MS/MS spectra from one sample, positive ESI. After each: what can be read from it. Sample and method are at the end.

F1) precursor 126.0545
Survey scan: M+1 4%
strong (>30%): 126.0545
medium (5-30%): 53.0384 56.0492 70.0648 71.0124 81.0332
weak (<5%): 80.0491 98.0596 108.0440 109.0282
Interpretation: The ion is C6H8NO2+. Observed at 2.9 min. Collision energy 35.
Peaks: 53.0384: C4H5+ (loss of C2H3NO2) | 56.0492: C3H6N+ (loss of C3H2O2) | 70.0648: C4H8N+ (loss of C2O2) | 71.0124: C3H3O2+ (loss of C3H5N) | 80.0491: C5H6N+ (loss of CH2O2) | 81.0332: C5H5O+ (loss of CH3NO) | 98.0596: C5H8NO+ (loss of CO) | 108.0440: C6H6NO+ (loss of H2O) | 109.0282: C6H5O2+ (loss of NH3) | 126.0545: precursor

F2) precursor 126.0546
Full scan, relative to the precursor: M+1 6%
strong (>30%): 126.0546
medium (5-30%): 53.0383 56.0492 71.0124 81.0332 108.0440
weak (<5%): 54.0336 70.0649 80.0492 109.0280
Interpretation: The ion is C6H8NO2+. Observed at 2.7 min. Collision energy 35.
Peaks: 53.0383: C4H5+ (loss of C2H3NO2) | 54.0336: C3H4N+ (loss of C3H4O2) | 56.0492: C3H6N+ (loss of C3H2O2) | 70.0649: C4H8N+ (loss of C2O2) | 71.0124: C3H3O2+ (loss of C3H5N) | 80.0492: C5H6N+ (loss of CH2O2) | 81.0332: C5H5O+ (loss of CH3NO) | 108.0440: C6H6NO+ (loss of H2O) | 109.0280: C6H5O2+ (loss of NH3) | 126.0546: precursor

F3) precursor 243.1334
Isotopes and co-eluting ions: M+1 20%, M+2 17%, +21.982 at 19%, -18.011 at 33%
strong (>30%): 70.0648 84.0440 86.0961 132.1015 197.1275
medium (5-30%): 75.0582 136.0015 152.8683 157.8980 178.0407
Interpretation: The ion is C11H19N2O4+. Observed at 3.0 min. Collision energy 35.
Peaks: 70.0648: C4H8N+ | 84.0440: C4H6NO+ | 86.0961: C5H12N+ | 132.1015: C6H14NO2+ | 197.1275: C10H17N2O2+ (loss of CH2O2)

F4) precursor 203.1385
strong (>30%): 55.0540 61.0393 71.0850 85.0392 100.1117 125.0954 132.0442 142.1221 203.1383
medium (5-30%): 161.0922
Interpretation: Likely formula C9H18N2O3 ([M+H]+, ion C9H19N2O3+). Observed at 2.9 min. Collision energy 35.
Peaks: 55.0540: C4H7+ | 71.0850: C5H11+ | 85.0392: C3H5N2O+ | 100.1117: C6H14N+ | 125.0954: C8H13O+ (loss of CH6N2O2) | 142.1221: C8H16NO+ (loss of CH3NO2) | 161.0922: C6H13N2O3+ (loss of C3H6) | 203.1383: precursor

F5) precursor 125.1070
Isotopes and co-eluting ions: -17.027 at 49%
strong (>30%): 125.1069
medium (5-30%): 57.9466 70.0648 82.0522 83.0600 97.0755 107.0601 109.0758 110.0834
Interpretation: The ion is C7H13N2+. Observed at 2.8 min. Collision energy 35.
Peaks: 70.0648: C4H8N+ (loss of C3H5N) | 83.0600: C4H7N2+ (loss of C3H6) | 97.0755: C5H9N2+ (loss of C2H4) | 109.0758: C6H9N2+ (loss of CH4) | 125.1069: precursor

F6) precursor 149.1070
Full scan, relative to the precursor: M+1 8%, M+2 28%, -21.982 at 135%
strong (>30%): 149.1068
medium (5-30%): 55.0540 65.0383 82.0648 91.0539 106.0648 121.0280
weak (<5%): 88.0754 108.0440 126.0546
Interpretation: The ion is C9H13N2+. Observed at 3.0 min. Collision energy 35.
Candidates for C9H12N2 [M+H]+, with the chance of each: benzyl(ethyl)diazene, CCN=NCc1ccccc1: 0.05 | 7-Methyl-1,2,3,4-tetrahydro-1,8-naphthyridine, Cc1ccc2c(n1)NCCC2: 0.05 | other: 0.90
Peaks: 55.0540: C4H7+ (loss of C5H6N2) | 65.0383: C5H5+ (loss of C4H8N2) | 82.0648: C5H8N+ (loss of C4H5N) | 91.0539: C7H7+ (loss of C2H6N2) | 106.0648: C7H8N+ (loss of C2H5N) | 149.1068: precursor

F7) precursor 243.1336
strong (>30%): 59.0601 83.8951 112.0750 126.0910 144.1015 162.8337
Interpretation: The ion is C11H19N2O4+. Observed at 2.7 min. Collision energy 35.
Peaks: 59.0601: C2H7N2+ | 112.0750: C6H10NO+ | 126.0910: C7H12NO+ | 144.1015: C7H14NO2+ (loss of C4H5NO2)

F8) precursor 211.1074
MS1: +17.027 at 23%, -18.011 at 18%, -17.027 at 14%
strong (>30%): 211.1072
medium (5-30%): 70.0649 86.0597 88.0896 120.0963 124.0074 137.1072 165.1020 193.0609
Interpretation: The ion is C10H15N2O3+. Class: Carboxylic acids and derivatives. Observed at 2.9 min. Collision energy 35.
Candidates for C10H14N2O3 [M+H]+, with the chance of each: Cyclic-Pro-hyp, O=C1C2CC(O)CN2C(=O)C2CCCN12: 0.20 | Pelopurin A, O=C1C2CCCN2C(=O)C2(O)CCCN12: 0.15 | other: 0.65
Peaks: 70.0649: C4H8N+ | 86.0597: C4H8NO+ | 137.1072: C8H13N2+ (loss of C2H2O3) | 165.1020: C9H13N2O+ (loss of CH2O2) | 211.1072: precursor

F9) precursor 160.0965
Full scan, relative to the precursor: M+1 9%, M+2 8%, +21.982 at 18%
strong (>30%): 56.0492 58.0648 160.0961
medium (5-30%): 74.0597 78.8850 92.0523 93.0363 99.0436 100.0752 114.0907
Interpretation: Likely formula C7H13NO3 ([M+H]+, ion C7H14NO3+). Observed at 3.0 min. Collision energy 35.
Peaks: 56.0492: C3H6N+ | 58.0648: C3H8N+ | 74.0597: C3H8NO+ (loss of C4H6O2) | 99.0436: C5H7O2+ (loss of C2H7NO) | 100.0752: C5H10NO+ (loss of C2H4O2) | 114.0907: C6H12NO+ (loss of CH2O2) | 160.0961: precursor

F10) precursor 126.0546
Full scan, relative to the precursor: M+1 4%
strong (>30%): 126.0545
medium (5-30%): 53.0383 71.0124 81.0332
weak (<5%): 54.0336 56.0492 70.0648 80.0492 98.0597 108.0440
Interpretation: The ion is C6H8NO2+. Observed at 2.8 min. Collision energy 35.
Peaks: 53.0383: C4H5+ (loss of C2H3NO2) | 54.0336: C3H4N+ (loss of C3H4O2) | 56.0492: C3H6N+ (loss of C3H2O2) | 70.0648: C4H8N+ (loss of C2O2) | 71.0124: C3H3O2+ (loss of C3H5N) | 80.0492: C5H6N+ (loss of CH2O2) | 81.0332: C5H5O+ (loss of CH3NO) | 98.0597: C5H8NO+ (loss of CO) | 108.0440: C6H6NO+ (loss of H2O) | 126.0545: precursor

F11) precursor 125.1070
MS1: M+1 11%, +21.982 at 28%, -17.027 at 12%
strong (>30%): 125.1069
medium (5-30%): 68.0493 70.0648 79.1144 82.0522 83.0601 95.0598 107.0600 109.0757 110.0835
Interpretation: The ion is C7H13N2+. Observed at 2.9 min. Collision energy 35.
Peaks: 68.0493: C4H6N+ (loss of C3H7N) | 70.0648: C4H8N+ (loss of C3H5N) | 83.0601: C4H7N2+ (loss of C3H6) | 95.0598: C5H7N2+ (loss of C2H6) | 109.0757: C6H9N2+ (loss of CH4) | 125.1069: precursor

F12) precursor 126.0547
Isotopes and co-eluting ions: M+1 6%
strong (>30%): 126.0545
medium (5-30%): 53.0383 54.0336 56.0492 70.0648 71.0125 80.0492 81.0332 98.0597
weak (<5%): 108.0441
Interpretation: The ion is C6H8NO2+. Observed at 3.0 min. Collision energy 35.
Peaks: 53.0383: C4H5+ (loss of C2H3NO2) | 54.0336: C3H4N+ (loss of C3H4O2) | 56.0492: C3H6N+ (loss of C3H2O2) | 70.0648: C4H8N+ (loss of C2O2) | 71.0125: C3H3O2+ (loss of C3H5N) | 80.0492: C5H6N+ (loss of CH2O2) | 81.0332: C5H5O+ (loss of CH3NO) | 98.0597: C5H8NO+ (loss of CO) | 108.0441: C6H6NO+ (loss of H2O) | 126.0545: precursor

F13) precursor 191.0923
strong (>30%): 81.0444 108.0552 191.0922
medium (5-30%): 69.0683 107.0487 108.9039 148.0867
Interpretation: Likely formula C9H10N4O ([M+H]+, ion C9H11N4O+). Observed at 3.0 min. Collision energy 35.
Peaks: 81.0444: C4H5N2+ | 107.0487: C7H7O+ (loss of C2H4N4) | 108.0552: C5H6N3+ (loss of C4H5NO) | 148.0867: C8H10N3+ (loss of HNCO) | 191.0922: precursor

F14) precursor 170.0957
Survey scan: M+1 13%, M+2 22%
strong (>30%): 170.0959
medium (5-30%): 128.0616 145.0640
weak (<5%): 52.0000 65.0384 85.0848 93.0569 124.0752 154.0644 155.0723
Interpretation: The ion is C12H12N+. Observed at 2.8 min. Collision energy 35.
Peaks: 65.0384: C5H5+ | 93.0569: C6H7N+• | 128.0616: C10H8+• | 154.0644: C11H8N+ (loss of CH4) | 155.0723: C11H9N+• | 170.0959: precursor

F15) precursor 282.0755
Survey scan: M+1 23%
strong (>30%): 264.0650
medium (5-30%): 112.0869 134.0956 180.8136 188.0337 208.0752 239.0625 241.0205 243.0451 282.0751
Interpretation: Likely formula C16H11NO4 ([M+H]+, ion C16H12NO4+). Observed at 2.8 min. Collision energy 35.
Peaks: 188.0337: C10H6NO3+ (loss of C6H6O) | 208.0752: C14H10NO+ (loss of C2H2O3) | 264.0650: C16H10NO3+ (loss of H2O) | 282.0751: precursor

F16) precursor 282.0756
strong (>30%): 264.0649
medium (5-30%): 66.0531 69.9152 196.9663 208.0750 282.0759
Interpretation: The ion is C16H12NO4+. Observed at 2.7 min. Collision energy 35.
Peaks: 208.0750: C14H10NO+ (loss of C2H2O3) | 264.0649: C16H10NO3+ (loss of H2O) | 282.0759: precursor

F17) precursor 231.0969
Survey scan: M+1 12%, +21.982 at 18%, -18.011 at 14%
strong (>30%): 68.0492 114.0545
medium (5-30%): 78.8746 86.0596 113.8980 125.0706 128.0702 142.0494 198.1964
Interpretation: Likely formula C9H14N2O5 ([M+H]+, ion C9H15N2O5+). Class: Carboxylic acids and derivatives. Observed at 2.9 min. Collision energy 35.
Candidates for C9H14N2O5 [M+H]+, with the chance of each: COC(=O)CNC(=O)C1CC(O)CN1C=O (in silico): 0.15 | CC(NC(=O)C1CC(O)CN1C=O)C(=O)O (in silico): 0.03 | other: 0.82
Peaks: 68.0492: C4H6N+ | 86.0596: C4H8NO+ | 114.0545: C5H8NO2+ | 125.0706: C6H9N2O+ | 128.0702: C6H10NO2+ | 142.0494: C6H8NO3+ (loss of C3H7NO2)

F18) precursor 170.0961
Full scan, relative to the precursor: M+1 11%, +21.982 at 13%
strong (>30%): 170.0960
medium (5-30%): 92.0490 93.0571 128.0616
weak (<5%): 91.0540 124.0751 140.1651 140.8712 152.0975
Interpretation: The ion is C12H12N+. Observed at 2.7 min. Collision energy 35.
Peaks: 91.0540: C7H7+ (loss of C5H5N) | 92.0490: C6H6N+ (loss of C6H6) | 93.0571: C6H7N+• | 128.0616: C10H8+• | 170.0960: precursor

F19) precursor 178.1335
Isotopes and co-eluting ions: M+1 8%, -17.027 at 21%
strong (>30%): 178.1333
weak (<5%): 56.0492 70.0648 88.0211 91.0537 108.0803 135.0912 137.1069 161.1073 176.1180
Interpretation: The ion is C10H16N3+. Observed at 2.9 min. Collision energy 35.
Peaks: 56.0492: C3H6N+ | 70.0648: C4H8N+ | 91.0537: C7H7+ (loss of C3H9N3) | 108.0803: C7H10N+ (loss of C3H6N2) | 135.0912: C8H11N2+ (loss of C2H5N) | 137.1069: C8H13N2+ (loss of C2H3N) | 161.1073: C10H13N2+ (loss of NH3) | 178.1333: precursor

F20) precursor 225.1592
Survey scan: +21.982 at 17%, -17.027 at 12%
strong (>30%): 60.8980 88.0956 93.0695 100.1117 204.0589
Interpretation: The ion is C12H21N2O2+. Observed at 2.9 min. Collision energy 35.
Peaks: 93.0695: C7H9+ | 100.1117: C6H14N+

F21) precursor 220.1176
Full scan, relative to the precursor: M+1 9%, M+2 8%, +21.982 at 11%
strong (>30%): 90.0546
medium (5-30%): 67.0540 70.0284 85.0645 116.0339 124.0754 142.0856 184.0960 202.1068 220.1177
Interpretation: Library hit: pantothenic acid; C9H17NO5; [M+H]+; CC(C)(CO)C(O)C(=O)NCCC(=O)O. Observed at 2.9 min. Collision energy 35.
Peaks: 67.0540: C5H7+ | 70.0284: C3H4NO+ | 85.0645: C5H9O+ | 90.0546: C3H8NO2+ | 116.0339: C4H6NO3+ (*C(=O)NCCC(=O)O) | 124.0754: C7H10NO+ (loss of C2H8O4) | 142.0856: C7H12NO2+ (loss of C2H6O3) | 184.0960: C9H14NO3+ (loss of 2 H2O) | 202.1068: C9H16NO4+ (loss of H2O) | 220.1177: precursor

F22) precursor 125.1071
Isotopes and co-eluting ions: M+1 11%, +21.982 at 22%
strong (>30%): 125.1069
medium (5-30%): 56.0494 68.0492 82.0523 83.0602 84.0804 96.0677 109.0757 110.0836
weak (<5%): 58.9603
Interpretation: The ion is C7H13N2+. Observed at 3.0 min. Collision energy 35.
Peaks: 56.0494: C3H6N+ (loss of C4H7N) | 68.0492: C4H6N+ (loss of C3H7N) | 83.0602: C4H7N2+ (loss of C3H6) | 84.0804: C5H10N+ (loss of C2H3N) | 109.0757: C6H9N2+ (loss of CH4) | 125.1069: precursor

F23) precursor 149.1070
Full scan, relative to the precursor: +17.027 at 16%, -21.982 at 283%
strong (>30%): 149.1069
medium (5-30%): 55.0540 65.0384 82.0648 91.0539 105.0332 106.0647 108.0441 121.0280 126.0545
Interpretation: The ion is C9H13N2+. Observed at 2.9 min. Collision energy 35.
Candidates for C9H12N2 [M+H]+, with the chance of each: benzyl(ethyl)diazene, CCN=NCc1ccccc1: 0.05 | 7-Methyl-1,2,3,4-tetrahydro-1,8-naphthyridine, Cc1ccc2c(n1)NCCC2: 0.05 | other: 0.90
Peaks: 55.0540: C4H7+ (loss of C5H6N2) | 65.0384: C5H5+ (loss of C4H8N2) | 82.0648: C5H8N+ (loss of C4H5N) | 91.0539: C7H7+ (loss of C2H6N2) | 106.0647: C7H8N+ (loss of C2H5N) | 149.1069: precursor

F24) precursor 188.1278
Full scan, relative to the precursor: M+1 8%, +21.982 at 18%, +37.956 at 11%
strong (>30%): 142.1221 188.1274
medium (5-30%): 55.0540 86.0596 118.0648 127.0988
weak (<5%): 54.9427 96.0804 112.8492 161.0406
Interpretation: Likely formula C9H17NO3 ([M+H]+, ion C9H18NO3+). Observed at 2.9 min. Collision energy 35.
Peaks: 55.0540: C4H7+ | 86.0596: C4H8NO+ | 96.0804: C6H10N+ (loss of C3H8O3) | 118.0648: C8H8N+ (loss of CH10O3) | 142.1221: C8H16NO+ (loss of CH2O2) | 188.1274: precursor

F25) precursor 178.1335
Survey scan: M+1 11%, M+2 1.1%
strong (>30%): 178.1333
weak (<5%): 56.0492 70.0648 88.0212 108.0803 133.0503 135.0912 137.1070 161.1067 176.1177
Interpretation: The ion is C10H16N3+. Observed at 3.0 min. Collision energy 35.
Peaks: 56.0492: C3H6N+ | 70.0648: C4H8N+ | 108.0803: C7H10N+ (loss of C3H6N2) | 135.0912: C8H11N2+ (loss of C2H5N) | 137.1070: C8H13N2+ (loss of C2H3N) | 161.1067: C10H13N2+ (loss of NH3) | 178.1333: precursor

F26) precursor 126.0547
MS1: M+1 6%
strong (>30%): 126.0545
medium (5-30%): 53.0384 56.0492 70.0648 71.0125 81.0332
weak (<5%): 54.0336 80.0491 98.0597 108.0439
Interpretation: The ion is C6H8NO2+. Observed at 3.0 min. Collision energy 35.
Peaks: 53.0384: C4H5+ (loss of C2H3NO2) | 54.0336: C3H4N+ (loss of C3H4O2) | 56.0492: C3H6N+ (loss of C3H2O2) | 70.0648: C4H8N+ (loss of C2O2) | 71.0125: C3H3O2+ (loss of C3H5N) | 80.0491: C5H6N+ (loss of CH2O2) | 81.0332: C5H5O+ (loss of CH3NO) | 98.0597: C5H8NO+ (loss of CO) | 108.0439: C6H6NO+ (loss of H2O) | 126.0545: precursor

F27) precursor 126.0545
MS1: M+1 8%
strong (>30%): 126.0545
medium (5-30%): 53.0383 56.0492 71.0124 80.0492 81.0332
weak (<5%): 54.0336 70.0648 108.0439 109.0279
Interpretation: Likely formula C6H7NO2 ([M+H]+, ion C6H8NO2+). Observed at 2.8 min. Collision energy 35.
Candidates for C6H7NO2 [M+H]+, with the chance of each: 2-methyl-4H-1,4-oxazepin-5-one, CC1=CNC(=O)C=CO1: 0.06 | Cc1occc(=O)c1N (in silico): 0.04 | Cc1c(N)occc1=O (in silico): 0.03 | other: 0.87
Peaks: 53.0383: C4H5+ (loss of C2H3NO2) | 54.0336: C3H4N+ (loss of C3H4O2) | 56.0492: C3H6N+ (loss of C3H2O2) | 70.0648: C4H8N+ (loss of C2O2) | 71.0124: C3H3O2+ (loss of C3H5N) | 80.0492: C5H6N+ (loss of CH2O2) | 81.0332: C5H5O+ (loss of CH3NO) | 108.0439: C6H6NO+ (loss of H2O) | 109.0279: C6H5O2+ (loss of NH3) | 126.0545: precursor

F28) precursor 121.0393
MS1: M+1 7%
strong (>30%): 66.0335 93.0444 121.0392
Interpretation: The ion is C6H5N2O+. Observed at 2.8 min. Collision energy 35.
Candidates for C6H6N2O2 [M+H-H2O]+, with the chance of each: Urocanic acid, O=C(O)C=Cc1cnc[nH]1: 0.30 | other: 0.70
Peaks: 66.0335: C4H4N+ (loss of C2HNO) | 93.0444: C5H5N2+ (loss of CO) | 121.0392: precursor

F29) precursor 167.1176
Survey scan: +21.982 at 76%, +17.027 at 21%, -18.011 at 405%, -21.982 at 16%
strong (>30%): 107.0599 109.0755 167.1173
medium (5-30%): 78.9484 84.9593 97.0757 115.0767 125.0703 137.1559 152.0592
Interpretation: The ion is C9H15N2O+. Observed at 3.0 min. Collision energy 35.
Peaks: 97.0757: C5H9N2+ (loss of C4H6O) | 107.0599: C6H7N2+ (loss of C3H8O) | 109.0755: C6H9N2+ (loss of C3H6O) | 125.0703: C6H9N2O+ (loss of C3H6) | 167.1173: precursor

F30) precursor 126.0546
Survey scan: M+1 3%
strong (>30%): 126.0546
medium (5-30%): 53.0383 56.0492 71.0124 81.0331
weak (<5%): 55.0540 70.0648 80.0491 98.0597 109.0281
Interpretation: The ion is C6H8NO2+. Observed at 2.7 min. Collision energy 35.
Peaks: 53.0383: C4H5+ (loss of C2H3NO2) | 55.0540: C4H7+ (loss of C2HNO2) | 56.0492: C3H6N+ (loss of C3H2O2) | 70.0648: C4H8N+ (loss of C2O2) | 71.0124: C3H3O2+ (loss of C3H5N) | 80.0491: C5H6N+ (loss of CH2O2) | 81.0331: C5H5O+ (loss of CH3NO) | 98.0597: C5H8NO+ (loss of CO) | 109.0281: C6H5O2+ (loss of NH3) | 126.0546: precursor

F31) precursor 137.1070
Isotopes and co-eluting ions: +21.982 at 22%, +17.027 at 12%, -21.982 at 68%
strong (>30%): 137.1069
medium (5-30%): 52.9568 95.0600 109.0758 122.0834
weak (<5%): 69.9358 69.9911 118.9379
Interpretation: Likely formula C8H12N2 ([M+H]+, ion C8H13N2+). Observed at 3.0 min. Collision energy 35.
Candidates for C8H12N2 [M+H]+, with the chance of each: 2-ethyl-3,5-dimethylpyrazine, CCc1ncc(C)nc1C: 0.26 | 3-Ethyl-2,5-dimethylpyrazine, CCc1nc(C)cnc1C: 0.11 | 2-Methyl-3-propylpyrazine, CCCc1nccnc1C: 0.10 | other: 0.53
Peaks: 95.0600: C5H7N2+ (loss of C3H6) | 109.0758: C6H9N2+ (loss of C2H4) | 122.0834: C7H10N2+• | 137.1069: precursor

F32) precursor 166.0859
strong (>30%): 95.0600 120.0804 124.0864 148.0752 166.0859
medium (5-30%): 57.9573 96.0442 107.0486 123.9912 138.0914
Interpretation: Likely formula C9H11NO2 ([M+H]+, ion C9H12NO2+). Observed at 2.8 min. Collision energy 35.
Candidates for C9H11NO2 [M+H]+, with the chance of each: Atrolactamide, CC(O)(C(N)=O)c1ccccc1: 0.18 | other: 0.82
Peaks: 96.0442: C5H6NO+ (loss of C4H6O) | 107.0486: C7H7O+ (loss of C2H5NO) | 120.0804: C8H10N+ (loss of CH2O2) | 138.0914: C8H12NO+ (loss of CO) | 148.0752: C9H10NO+ (loss of H2O) | 166.0859: precursor

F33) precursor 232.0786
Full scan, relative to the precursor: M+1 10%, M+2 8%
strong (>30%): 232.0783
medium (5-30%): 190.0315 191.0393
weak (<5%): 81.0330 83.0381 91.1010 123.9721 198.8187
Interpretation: The ion is C13H14NOS+. Observed at 3.0 min. Collision energy 35.
Peaks: 81.0330: C5H5O+ | 190.0315: C10H8NOS+ (loss of C3H6) | 191.0393: C10H9NOS+• | 232.0783: precursor

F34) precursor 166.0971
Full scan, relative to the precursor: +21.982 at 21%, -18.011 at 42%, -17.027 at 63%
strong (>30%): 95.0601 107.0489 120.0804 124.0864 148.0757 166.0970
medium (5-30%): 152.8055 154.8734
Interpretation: The ion is C8H12N3O+. Observed at 2.7 min. Collision energy 35.
Peaks: 95.0601: C5H7N2+ (loss of C3H5NO) | 107.0489: C7H7O+ (loss of CH5N3) | 124.0864: C6H10N3+ (loss of C2H2O) | 166.0970: precursor

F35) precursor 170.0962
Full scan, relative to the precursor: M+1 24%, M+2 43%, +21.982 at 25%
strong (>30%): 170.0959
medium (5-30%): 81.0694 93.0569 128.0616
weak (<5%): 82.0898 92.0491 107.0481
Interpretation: The ion is C12H12N+. Class: Benzene and substituted derivatives. Observed at 2.9 min. Collision energy 35.
Peaks: 81.0694: C6H9+ (loss of C6H3N) | 92.0491: C6H6N+ (loss of C6H6) | 93.0569: C6H7N+• | 128.0616: C10H8+• | 170.0959: precursor

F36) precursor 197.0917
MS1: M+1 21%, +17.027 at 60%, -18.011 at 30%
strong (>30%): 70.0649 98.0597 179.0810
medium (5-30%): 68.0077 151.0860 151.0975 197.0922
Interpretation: The ion is C9H13N2O3+. Observed at 3.0 min. Collision energy 35.
Peaks: 70.0649: C4H8N+ | 98.0597: C5H8NO+ (loss of C4H5NO2) | 151.0860: C8H11N2O+ (loss of CH2O2) | 179.0810: C9H11N2O2+ (loss of H2O) | 197.0922: precursor

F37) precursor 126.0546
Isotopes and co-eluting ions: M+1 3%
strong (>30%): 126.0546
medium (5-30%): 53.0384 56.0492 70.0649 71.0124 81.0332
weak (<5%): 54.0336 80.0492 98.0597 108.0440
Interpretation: The ion is C6H8NO2+. Observed at 2.9 min. Collision energy 35.
Peaks: 53.0384: C4H5+ (loss of C2H3NO2) | 54.0336: C3H4N+ (loss of C3H4O2) | 56.0492: C3H6N+ (loss of C3H2O2) | 70.0649: C4H8N+ (loss of C2O2) | 71.0124: C3H3O2+ (loss of C3H5N) | 80.0492: C5H6N+ (loss of CH2O2) | 81.0332: C5H5O+ (loss of CH3NO) | 98.0597: C5H8NO+ (loss of CO) | 108.0440: C6H6NO+ (loss of H2O) | 126.0546: precursor

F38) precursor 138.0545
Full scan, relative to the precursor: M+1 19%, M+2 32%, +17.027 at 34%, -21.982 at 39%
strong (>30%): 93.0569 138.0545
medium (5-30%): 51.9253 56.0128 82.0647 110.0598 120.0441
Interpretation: The ion is C7H8NO2+. Class: Pyridines and derivatives. Observed at 2.8 min. Collision energy 35.
Peaks: 56.0128: C2H2NO+ (loss of C5H6O) | 82.0647: C5H8N+ (loss of C2O2) | 93.0569: C6H7N+• | 110.0598: C6H8NO+ (loss of CO) | 120.0441: C7H6NO+ (loss of H2O) | 138.0545: precursor

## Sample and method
Source: Homo sapiens
Mass spectrometer: Obitrap ID-X Tribrid
Sample metadata: material: tibial bone; method: HILIC, positive ESI, metabolomics; time: 219 days post-mortem; decomposition stage: Skeletonised; clinical group: deceased body donor
Project: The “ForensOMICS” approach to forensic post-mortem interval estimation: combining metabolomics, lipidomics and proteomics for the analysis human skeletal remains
